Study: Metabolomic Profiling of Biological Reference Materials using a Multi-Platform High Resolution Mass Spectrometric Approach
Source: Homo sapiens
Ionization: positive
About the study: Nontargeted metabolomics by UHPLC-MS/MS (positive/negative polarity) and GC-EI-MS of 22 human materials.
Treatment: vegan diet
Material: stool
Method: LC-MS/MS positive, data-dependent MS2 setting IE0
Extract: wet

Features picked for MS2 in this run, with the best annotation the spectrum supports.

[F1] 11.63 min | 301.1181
227.1183 (4, C14H15N2O+ loss of C2H2O3), 241.0966 (14, C14H13N2O2+ loss of C2H4O2), 255.1127 (100, C15H15N2O2+ loss of CH2O2), 257.1281 (3), 283.1078 (36, C16H15N2O3+ loss of H2O), 301.1165 (17, C16H17N2O4+ (precursor))
Assignment: Ion C16H17N2O4+, likely [M+H]+ of C16H16N2O4; structure open. (p = 0.86).
Candidates for C16H16N2O4 [M+H]+, with the chance of each: C=CC1=C(C)C(=CC2=C(C)C(=CCC(=O)O)C(=O)N2)NC1=O (in silico) (0.05); C=CC1=C(C)C(=O)NC1=CC1=C(C)C(=CCC(=O)O)C(=O)N1 (in silico) (0.05); something else (0.90)

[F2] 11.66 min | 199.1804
72.0442 (3), 74.0964 (100, C4H12N+), 83.0853 (3), 100.0758 (30, C5H10NO+ loss of C6H13N), 125.0027 (5), 199.1804 (85, C11H23N2O+ (precursor))
Assignment: Ion C11H23N2O+, likely [M+H]+ of C11H22N2O; structure open. Likely class: Organic carbonic acids and derivatives. (p = 0.95).
Candidates for C11H22N2O [M+H]+, with the chance of each: 3-cyclohexyl-1,1-diethylurea, CCN(CC)C(=O)NC1CCCCC1 (0.20); something else (0.80)

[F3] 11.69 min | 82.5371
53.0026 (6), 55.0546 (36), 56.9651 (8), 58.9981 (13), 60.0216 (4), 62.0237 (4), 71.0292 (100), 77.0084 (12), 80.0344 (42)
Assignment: Unknown.

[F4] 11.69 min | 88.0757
53.0389 (7, C4H5+ loss of H2O + NH3), 56.0498 (4), 70.0652 (100, C4H8N+ loss of H2O), 71.0492 (14, C4H7O+ loss of NH3), 72.9981 (9), 88.0757 (90, C4H10NO+ (precursor))
Assignment: Ion C4H10NO+, likely [M+H]+ of C4H9NO; structure open. (p = 0.96).
Candidates for C4H9NO [M+H]+, with the chance of each: 3-iminobutan-2-ol, CC(=N)C(C)O (0.10); 4-iminobutan-2-ol, CC(O)CC=N (0.08); 4-iminobutan-1-ol, N=CCCCO (0.05); something else (0.77)

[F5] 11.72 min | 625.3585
52.0273 (5), 58.0192 (3), 65.9253 (6), 92.0794 (6), 126.0914 (5, C7H12NO+), 198.1326 (3), 301.1544 (12, C17H21N2O3+), 319.1644 (5, C17H23N2O4+), 343.1651 (10, C19H23N2O4+), 344.1720 (25, C19H24N2O4+•), 468.2485 (90, C26H34N3O5+), 469.2578 (7, C28H37O6+), 593.3327 (100, C33H45N4O6+ loss of CH4O), 618.1274 (4)
Assignment: Ion C34H49N4O7+, likely [M+H]+ of C34H48N4O7; structure open. (p = 0.93)

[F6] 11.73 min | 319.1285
136.0758 (8, C8H10NO+), 138.0918 (6, C8H12NO+), 148.0754 (17, C9H10NO+), 150.0913 (4), 166.0497 (5, C8H8NO3+), 166.0861 (32, C9H12NO2+), 184.0604 (3), 188.0704 (22, C11H10NO2+), 194.0812 (7, C10H12NO3+), 214.0856 (6, C13H12NO2+), 228.1012 (6, C14H14NO2+ loss of C2H5NO3), 231.1484 (6, C14H19N2O+ loss of C2O4), 256.0964 (92, C15H14NO3+ loss of CH5NO2), 273.1591 (12), 274.1067 (6, C15H16NO4+ loss of CH3NO), 278.0506 (7), 284.0912 (37, C16H14NO4+ loss of H2O + NH3), 291.1707 (4), 301.1172 (4), 301.1495 (5), 302.1018 (100, C16H16NO5+ loss of NH3), 302.1363 (5)
Assignment: The ion is C16H19N2O5+. (p = 0.98)

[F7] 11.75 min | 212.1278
55.0546 (14, C4H7+), 83.0855 (39, C6H11+), 97.1011 (3), 98.0599 (4, C5H8NO+), 126.0913 (100, C7H12NO+ loss of C4H6O2), 138.1281 (4, C9H16N+ loss of C2H2O3), 152.1065 (5, C9H14NO+ loss of C2H4O2), 166.1225 (17, C10H16NO+ loss of CH2O2), 194.1174 (47, C11H16NO2+ loss of H2O), 212.1280 (93, C11H18NO3+ (precursor))
Assignment: Ion C11H18NO3+, likely [M+H]+ of C11H17NO3; structure open. (p = 0.85)

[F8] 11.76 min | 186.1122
83.0855 (6, C6H11+), 91.0541 (8, C7H7+ loss of C2H9NO3), 126.0547 (4, C6H8NO2+ loss of C3H8O), 126.0913 (100, C7H12NO+ loss of C2H4O2), 158.0958 (4), 186.1123 (63, C9H16NO3+ (precursor))
Assignment: The ion is C9H16NO3+. (p = 0.99)

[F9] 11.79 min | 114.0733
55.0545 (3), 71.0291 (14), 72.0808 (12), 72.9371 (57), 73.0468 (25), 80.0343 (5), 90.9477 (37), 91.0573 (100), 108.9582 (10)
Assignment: Not annotated.

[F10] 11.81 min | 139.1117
55.0545 (32, C4H7+ loss of C5H8O), 56.9425 (4), 56.9651 (68), 57.0338 (4, C3H5O+ loss of C6H10), 67.0544 (6, C5H7+ loss of C4H8O), 69.0336 (8, C4H5O+ loss of C5H10), 69.0700 (76, C5H9+ loss of C4H6O), 72.9371 (10), 79.0542 (6, C6H7+ loss of C3H8O), 81.0699 (29, C6H9+ loss of C3H6O), 83.0490 (14, C5H7O+ loss of C4H8), 93.0699 (23, C7H9+ loss of C2H6O), 95.0855 (32, C7H11+ loss of C2H4O), 97.0649 (12, C6H9O+ loss of C3H6), 97.1012 (38, C7H13+ loss of C2H2O), 97.9916 (4), 111.1170 (11, C8H15+ loss of CO), 113.9637 (14), 121.0286 (8), 121.1011 (28, C9H13+ loss of H2O), 131.9738 (7), 139.1118 (100, C9H15O+ (precursor))
Assignment: The ion is C9H15O+. (p = 1.00).
Candidates, with the chance of each: Trans,cis-2,6-Nonadienal, CCC=CCCC=CC=O as [M+H]+ (0.10); 4-Hydroxynonenal, CCCCCC(O)C=CC=O as [M+H-H2O]+ (0.05); 2-prop-2-enylcyclohexan-1-one, C=CCC1CCCCC1=O as [M+H]+ (0.03); something else (0.82)

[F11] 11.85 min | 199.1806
74.0964 (100, C4H12N+), 100.0756 (32, C5H10NO+ loss of C6H13N), 125.0026 (3), 143.0848 (3), 199.1804 (71, C11H23N2O+ (precursor))
Assignment: Ion C11H23N2O+, likely [M+H]+ of C11H22N2O; structure open. Likely class: Organic carbonic acids and derivatives. (p = 0.94).
Candidates for C11H22N2O [M+H]+, with the chance of each: 3-cyclohexyl-1,1-diethylurea, CCN(CC)C(=O)NC1CCCCC1 (0.20); something else (0.80)

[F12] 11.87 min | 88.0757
53.0390 (6, C4H5+ loss of H2O + NH3), 70.0652 (100, C4H8N+ loss of H2O), 71.0492 (11, C4H7O+ loss of NH3), 72.9982 (8), 88.0757 (92, C4H10NO+ (precursor))
Assignment: Ion C4H10NO+, likely [M+H]+ of C4H9NO; structure open. (p = 0.96).
Candidates for C4H9NO [M+H]+, with the chance of each: 3-iminobutan-2-ol, CC(=N)C(C)O (0.10); 4-iminobutan-2-ol, CC(O)CC=N (0.08); 4-iminobutan-1-ol, N=CCCCO (0.05); something else (0.77)

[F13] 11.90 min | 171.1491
55.0545 (2, C4H7+), 72.0444 (25, C3H6NO+ loss of C6H13N), 83.0854 (7, C6H11+ loss of C3H8N2O), 89.0709 (52, C3H9N2O+ loss of C6H10), 171.1492 (100, C9H19N2O+ (precursor))
Assignment: Ion C9H19N2O+, likely [M+H]+ of C9H18N2O; structure open. (p = 0.91).
Candidates for C9H18N2O [M+H]+, with the chance of each: 3-Cyclohexyl-1,1-dimethylurea, CN(C)C(=O)NC1CCCCC1 (0.28); something else (0.72)

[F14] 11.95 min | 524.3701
86.0964 (6, C5H12N+), 104.1069 (75, C5H14NO+), 184.0732 (100, C5H15NO4P+), 506.3593 (10, C26H53NO6P+ loss of H2O), 524.3731 (38, C26H55NO7P+ (precursor))
Assignment: Fragments are those of a lysophosphatidylcholine. Mass fits LPC 18:0, C26H54NO7P, as [M+H]+.

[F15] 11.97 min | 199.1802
74.0964 (100, C4H12N+), 81.0337 (3), 83.0855 (5, C6H11+), 100.0756 (34, C5H10NO+ loss of C6H13N), 199.1804 (73, C11H23N2O+ (precursor))
Assignment: Ion C11H23N2O+, likely [M+H]+ of C11H22N2O; structure open. Likely class: Organic carbonic acids and derivatives. (p = 0.95).
Candidates for C11H22N2O [M+H]+, with the chance of each: 3-cyclohexyl-1,1-diethylurea, CCN(CC)C(=O)NC1CCCCC1 (0.20); something else (0.80)

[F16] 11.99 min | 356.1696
55.0546 (4, C4H7+), 83.0854 (9, C6H11+), 126.0913 (100, C7H12NO+), 129.0546 (5, C6H9O3+), 153.0547 (5, C8H9O3+), 171.0651 (18, C8H11O4+), 186.1124 (15, C9H16NO3+), 213.0754 (14, C10H13O5+), 296.1490 (32, C15H22NO5+ loss of C2H4O2), 314.1590 (7, C15H24NO6+ loss of C2H2O), 338.1602 (5, C17H24NO6+ loss of H2O), 356.1702 (22, C17H26NO7+ (precursor))
Assignment: The ion is C17H26NO7+. (p = 0.94)

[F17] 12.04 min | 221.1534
67.0544 (7, C5H7+), 79.0542 (6, C6H7+), 81.0699 (9, C6H9+), 93.0698 (19, C7H9+), 95.0854 (8, C7H11+), 99.0803 (4, C6H11O+), 105.0699 (8, C8H9+), 107.0853 (8, C8H11+), 119.0855 (14, C9H11+), 121.1009 (11, C9H13+), 123.0801 (10, C8H11O+ loss of C6H10O), 133.1012 (8, C10H13+ loss of C4H8O2), 137.0959 (6, C9H13O+ loss of C5H8O), 147.1168 (5, C11H15+ loss of C3H6O2), 161.1329 (14, C12H17+ loss of C2H4O2), 175.0276 (5), 175.1483 (20, C13H19+ loss of CH2O2), 185.1325 (20, C14H17+ loss of 2 H2O), 193.0379 (5), 193.1583 (6, C13H21O+ loss of CO), 203.1429 (38, C14H19O+ loss of H2O), 221.1531 (100, C14H21O2+ (precursor))
Assignment: The ion is C14H21O2+. (p = 1.00)

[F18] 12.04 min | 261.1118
105.0698 (11, C8H9+), 113.0597 (4, C6H9O2+), 121.0649 (3), 131.0491 (8, C9H7O+), 132.0568 (5), 149.0596 (100, C9H9O2+), 243.1012 (8, C15H15O3+ loss of H2O), 261.1111 (23, C15H17O4+ (precursor))
Assignment: The ion is C15H17O4+. Likely class: Prenol lipids. (p = 1.00)

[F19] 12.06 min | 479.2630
99.0440 (29, C5H7O2+), 147.1167 (5, C11H15+), 161.1320 (7, C12H17+), 247.1328 (6, C15H19O3+), 259.1682 (6), 303.1956 (27, C19H27O3+), 337.2150 (8, C23H29O2+), 341.2111 (14, C22H29O3+), 355.2260 (19, C23H31O3+), 359.2217 (19, C22H31O4+), 365.2108 (8, C24H29O3+), 373.2361 (8, C23H33O4+), 379.2267 (6, C25H31O3+), 383.2217 (31, C24H31O4+ loss of C2H8O4), 401.2321 (23, C24H33O5+ loss of C2H6O3), 407.2214 (8, C26H31O4+ loss of H8O4), 419.2423 (49, C24H35O6+ loss of C2H4O2), 425.2301 (15), 433.2578 (10, C25H37O6+ loss of CH2O2), 443.2419 (11, C26H35O6+ loss of 2 H2O), 461.2530 (100, C26H37O7+ loss of H2O), 479.2621 (77, C26H39O8+ (precursor))
Assignment: The ion is C26H39O8+. (p = 1.00)

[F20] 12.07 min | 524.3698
86.0965 (6, C5H12N+), 104.1069 (75, C5H14NO+), 184.0733 (100, C5H15NO4P+), 506.3606 (11, C26H53NO6P+ loss of H2O), 524.3737 (34, C26H55NO7P+ (precursor))
Assignment: LPC 18:0, C26H54NO7P, [M+H]+; lysophosphatidylcholine by its class-specific fragments. Branching and the place of the chain on the backbone are not determined.

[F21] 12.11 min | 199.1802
74.0964 (100, C4H12N+), 81.0334 (3), 83.0854 (4), 93.0699 (3), 98.9556 (3), 100.0757 (37, C5H10NO+ loss of C6H13N), 117.1015 (3), 127.0947 (4), 199.1805 (87, C11H23N2O+ (precursor))
Assignment: Ion C11H23N2O+, likely [M+H]+ of C11H22N2O; structure open. Likely class: Organic carbonic acids and derivatives. (p = 0.95).
Candidates for C11H22N2O [M+H]+, with the chance of each: 3-cyclohexyl-1,1-diethylurea, CCN(CC)C(=O)NC1CCCCC1 (0.20); something else (0.80)

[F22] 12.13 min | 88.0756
53.0388 (4, C4H5+ loss of H2O + NH3), 70.0652 (100, C4H8N+ loss of H2O), 71.0492 (9, C4H7O+ loss of NH3), 72.9981 (7), 88.0756 (86, C4H10NO+ (precursor))
Assignment: Ion C4H10NO+, likely [M+H]+ of C4H9NO; structure open. (p = 0.96).
Candidates for C4H9NO [M+H]+, with the chance of each: 3-iminobutan-2-ol, CC(=N)C(C)O (0.10); 4-iminobutan-2-ol, CC(O)CC=N (0.08); 4-iminobutan-1-ol, N=CCCCO (0.05); something else (0.77)

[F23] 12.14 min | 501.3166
84.0808 (100, C5H10N+), 126.0913 (3), 169.0967 (16, C8H13N2O2+), 184.0735 (5), 193.1221 (9, C12H17O2+), 211.1328 (32, C12H19O3+), 215.1022 (21, C9H15N2O4+), 293.2124 (6), 297.1844 (5), 339.2275 (8, C18H31N2O4+), 376.1547 (4), 404.3456 (3), 421.3041 (5), 437.3025 (11, C24H41N2O5+ loss of CH2O2 + H2O), 455.3118 (49, C24H43N2O6+ loss of CH2O2), 460.4691 (3), 501.3165 (93, C25H45N2O8+ (precursor))
Assignment: C25H45N2O8+ fits the precursor and fragments; [M+H]+ of C25H44N2O8. Structure not assigned.

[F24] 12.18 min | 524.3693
86.0963 (4), 104.1069 (72, C5H14NO+), 184.0734 (100, C5H15NO4P+), 506.3600 (14, C26H53NO6P+ loss of H2O), 524.3738 (33, C26H55NO7P+ (precursor))
Assignment: Level 3: LPC 18:0 | C26H54NO7P | [M+H]+. Branching and the place of the chain on the backbone are not determined.

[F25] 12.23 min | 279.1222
52.0237 (3), 67.0543 (3, C5H7+), 75.9803 (2), 81.0701 (5, C6H9+), 95.0855 (3, C7H11+), 105.0697 (5, C8H9+), 113.0596 (7, C6H9O2+), 131.0493 (5, C9H7O+), 149.0231 (5, C8H5O3+), 149.0597 (78, C9H9O2+), 219.1165 (3), 219.1347 (13), 223.0757 (4), 238.1135 (3), 243.1370 (5), 261.1115 (25, C15H17O4+ loss of H2O), 261.1475 (3), 261.1835 (3), 279.1226 (100, C15H19O5+ (precursor))
Assignment: Ion C15H19O5+, likely [M+H]+ of C15H18O5; structure open. (p = 0.88).
Candidates for C15H18O5 [M+H]+, with the chance of each: CC(CC(=O)CC(C)c1ccc(C(=O)O)cc1)C(=O)O (in silico) (0.15); something else (0.85)
